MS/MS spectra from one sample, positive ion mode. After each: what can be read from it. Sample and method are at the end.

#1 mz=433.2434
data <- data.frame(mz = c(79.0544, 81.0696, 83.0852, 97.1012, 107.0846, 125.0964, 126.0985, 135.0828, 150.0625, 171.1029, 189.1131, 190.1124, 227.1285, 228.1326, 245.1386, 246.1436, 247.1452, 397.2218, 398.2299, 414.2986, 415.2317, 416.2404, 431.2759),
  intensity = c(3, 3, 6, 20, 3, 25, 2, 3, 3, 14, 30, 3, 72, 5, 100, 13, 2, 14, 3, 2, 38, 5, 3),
  ann = c(NA, NA, "C6H11+", "C7H13+", NA, "C8H13O+", NA, NA, NA, NA, NA, NA, "C12H19O4+", NA, "C12H21O5+ (C9H16O4 lost)", NA, NA, "C21H33O7+ (2 H2O lost)", NA, NA, "C21H35O8+ (H2O lost)", NA, NA))
Assignment: Ion formula probably C21H37O9+. RT 218 s.

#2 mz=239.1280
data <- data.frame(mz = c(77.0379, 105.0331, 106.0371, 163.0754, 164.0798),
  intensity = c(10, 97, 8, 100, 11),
  ann = c("C6H5+ (C7H14O4 lost)", "C7H5O+ (C6H14O3 lost)", NA, "C10H11O2+ (C3H8O2 lost)", NA))
Assignment: Ion C13H19O4+, likely [M+H]+ of C13H18O4; structure open. Likely class: Benzene and substituted derivatives. RT 212 s.

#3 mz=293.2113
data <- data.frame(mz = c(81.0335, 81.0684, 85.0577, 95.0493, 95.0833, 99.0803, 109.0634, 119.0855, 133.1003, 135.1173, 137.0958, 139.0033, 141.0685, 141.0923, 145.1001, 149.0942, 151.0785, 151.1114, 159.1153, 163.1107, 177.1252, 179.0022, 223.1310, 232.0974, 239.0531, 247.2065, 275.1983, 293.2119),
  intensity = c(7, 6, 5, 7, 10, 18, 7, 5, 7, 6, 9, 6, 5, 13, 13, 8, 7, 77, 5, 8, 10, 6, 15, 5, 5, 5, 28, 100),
  ann = c("C5H5O+", NA, NA, "C6H7O+ (C12H22O2 lost)", NA, "C6H11O+ (C12H18O2 lost)", NA, "C9H11+ (C9H18O3 lost)", "C10H13+ (C8H16O3 lost)", "C10H15+ (C8H14O3 lost)", "C9H13O+ (C9H16O2 lost)", NA, NA, NA, NA, NA, NA, "C10H15O+ (C8H14O2 lost)", NA, "C11H15O+ (C7H14O2 lost)", NA, NA, NA, NA, NA, "C17H27O+ (CH2O2 lost)", NA, "precursor"))
Assignment: Ion formula C18H29O3+; adduct and structure open. RT 298 s.
Possible structures for C18H28O3 [M+H]+ (probability): Mueggelone, CCC=CCC1OC1C=CC1CCCCCCCC(=O)O1: 22%; 12,13(S)-EOTrE, CCC=CCC1OC1=CC=CCCCCCCCC(=O)O: 9%; something else: 69%

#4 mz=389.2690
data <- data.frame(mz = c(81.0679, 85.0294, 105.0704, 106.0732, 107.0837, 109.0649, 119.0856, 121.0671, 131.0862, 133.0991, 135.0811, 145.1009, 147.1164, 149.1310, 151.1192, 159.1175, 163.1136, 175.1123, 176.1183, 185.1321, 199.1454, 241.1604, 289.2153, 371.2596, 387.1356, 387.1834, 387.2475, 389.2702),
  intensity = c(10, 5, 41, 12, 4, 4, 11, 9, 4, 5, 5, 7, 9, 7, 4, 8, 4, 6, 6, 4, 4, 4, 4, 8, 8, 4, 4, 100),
  ann = c(NA, NA, "C8H9+", NA, NA, "C7H9O+", "C9H11+", NA, "C10H11+", NA, "C9H11O+", "C11H13+", "C11H15+", NA, NA, "C12H15+", NA, "C12H15O+", NA, "C14H17+", NA, NA, "C19H29O2+ (C5H8O2 lost)", NA, NA, NA, NA, "precursor"))
Assignment: Ion formula C24H37O4+; adduct and structure open. RT 249 s.
Possible structures for C24H36O4 [M+H]+ (probability): CC1CCC2(C)C(CCC3C2CC(O)C2(C)C(C4=CC(=O)OC4)CCC32O)C1: 14%; 3,12-Diketocholanic acid, CC(CCC(=O)O)C1CCC2C3CCC4CC(=O)CCC4(C)C3CC(=O)C12C: 6%; CC1(O)CCC2(C)C(CCC3C2CCC2(C)C(C4=CC(=O)OC4)CCC32O)C1: 4%; CC1OC(=O)C=C1C1CCC2(O)C3CCC4CC(O)CCC4(C)C3CCC12C: 3%; something else: 73%

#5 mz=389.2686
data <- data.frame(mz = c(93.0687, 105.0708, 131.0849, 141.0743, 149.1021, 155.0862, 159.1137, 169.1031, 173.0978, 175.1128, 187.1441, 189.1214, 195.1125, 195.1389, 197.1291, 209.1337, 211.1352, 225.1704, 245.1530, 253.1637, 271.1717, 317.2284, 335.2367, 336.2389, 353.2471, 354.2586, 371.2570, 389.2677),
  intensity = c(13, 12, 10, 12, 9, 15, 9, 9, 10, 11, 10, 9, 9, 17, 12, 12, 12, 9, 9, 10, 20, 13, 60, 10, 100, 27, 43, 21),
  ann = c(NA, "C8H9+", "C10H11+", NA, NA, "C12H11+", NA, NA, NA, NA, NA, NA, NA, "C12H19O2+ (C12H18O2 lost)", NA, NA, NA, NA, "C16H21O2+ (C8H16O2 lost)", NA, NA, NA, "C24H31O+ (3 H2O lost)", NA, "C24H33O2+ (2 H2O lost)", NA, "C24H35O3+ (H2O lost)", "precursor"))
Assignment: Ion formula C24H37O4+; adduct and structure open. Likely class: Steroids and steroid derivatives. RT 222 s.
Possible structures (probability): 3,12-Diketocholanic acid, CC(CCC(=O)O)C1CCC2C3CCC4CC(=O)CCC4(C)C3CC(=O)C12C as [M+H]+: 8%; CC(CCC(=O)O)C1CCC2C3C(O)C(O)C4CC(O)CCC4(C)C3CC(O)C12C as [M+H-2H2O]+: 8%; CC(CCC(=O)O)C1CC(=O)C2=C3CCC4CC(O)CCC4(C)C3CCC21C as [M+H]+: 5%; something else: 79%

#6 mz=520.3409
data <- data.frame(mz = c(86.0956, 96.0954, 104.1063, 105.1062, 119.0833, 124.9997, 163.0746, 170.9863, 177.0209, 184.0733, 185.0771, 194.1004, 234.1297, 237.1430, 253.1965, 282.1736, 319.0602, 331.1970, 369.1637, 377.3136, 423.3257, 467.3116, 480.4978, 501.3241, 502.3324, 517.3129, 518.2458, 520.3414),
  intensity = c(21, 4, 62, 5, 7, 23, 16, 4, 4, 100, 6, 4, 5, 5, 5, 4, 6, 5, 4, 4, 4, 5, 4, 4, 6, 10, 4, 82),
  ann = c("C5H12N+", NA, "C5H14NO+", NA, NA, "C2H6O4P+", "C10H11O2+", NA, NA, "C5H15NO4P+", NA, NA, NA, NA, NA, NA, NA, NA, NA, NA, NA, "C23H48O7P+ (C3H3N lost)", NA, NA, NA, NA, NA, "precursor"))
Assignment: LPC 18:2, C26H50NO7P, [M+H]+; lysophosphatidylcholine by its class-specific fragments. The chain is known only by its carbons and double bonds. RT 300 s.

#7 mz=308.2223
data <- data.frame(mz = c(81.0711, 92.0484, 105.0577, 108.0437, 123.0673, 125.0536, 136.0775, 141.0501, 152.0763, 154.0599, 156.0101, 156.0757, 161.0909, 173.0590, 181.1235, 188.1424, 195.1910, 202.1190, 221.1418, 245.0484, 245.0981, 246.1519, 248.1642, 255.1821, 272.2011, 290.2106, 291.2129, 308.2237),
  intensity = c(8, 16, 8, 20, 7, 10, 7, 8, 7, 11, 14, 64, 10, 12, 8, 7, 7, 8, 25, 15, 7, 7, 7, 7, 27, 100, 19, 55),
  ann = c(NA, NA, NA, "C6H6NO+", NA, NA, NA, NA, NA, NA, NA, NA, NA, NA, NA, "C13H18N+ (C5H12O3 lost)", NA, NA, "C13H19NO2+•", NA, NA, NA, "C15H22NO2+ (C3H8O lost)", NA, "C18H26NO+ (2 H2O lost)", "C18H28NO2+ (H2O lost)", NA, "precursor"))
Assignment: Ion C18H30NO3+, likely [M+H]+ of C18H29NO3; structure open. RT 194 s.

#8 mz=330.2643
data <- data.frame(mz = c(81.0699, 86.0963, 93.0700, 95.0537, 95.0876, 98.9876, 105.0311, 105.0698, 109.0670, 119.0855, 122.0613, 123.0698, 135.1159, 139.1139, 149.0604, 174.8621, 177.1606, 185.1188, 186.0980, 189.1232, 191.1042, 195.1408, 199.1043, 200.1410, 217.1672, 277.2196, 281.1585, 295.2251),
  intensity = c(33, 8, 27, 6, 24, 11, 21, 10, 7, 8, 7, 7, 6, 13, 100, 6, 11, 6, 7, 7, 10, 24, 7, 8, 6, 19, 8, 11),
  ann = c("C6H9+", NA, "C7H9+", NA, NA, NA, NA, "C8H9+", NA, "C9H11+", NA, NA, "C10H15+ (C8H21NO4 lost)", NA, "C9H9O2+ (C9H27NO2 lost)", NA, NA, NA, NA, NA, NA, NA, NA, NA, NA, NA, NA, NA))
Assignment: Ion formula C18H36NO4+; adduct and structure open. RT 275 s.

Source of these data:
Organism or sample type: Homo sapiens
Instrument: maXis
Extract: ethanol extraction
Recent antibiotic use: <6 months
Material: stool
Title: CMI - UVA Fecal Metabolomics 10.11.2018
Repository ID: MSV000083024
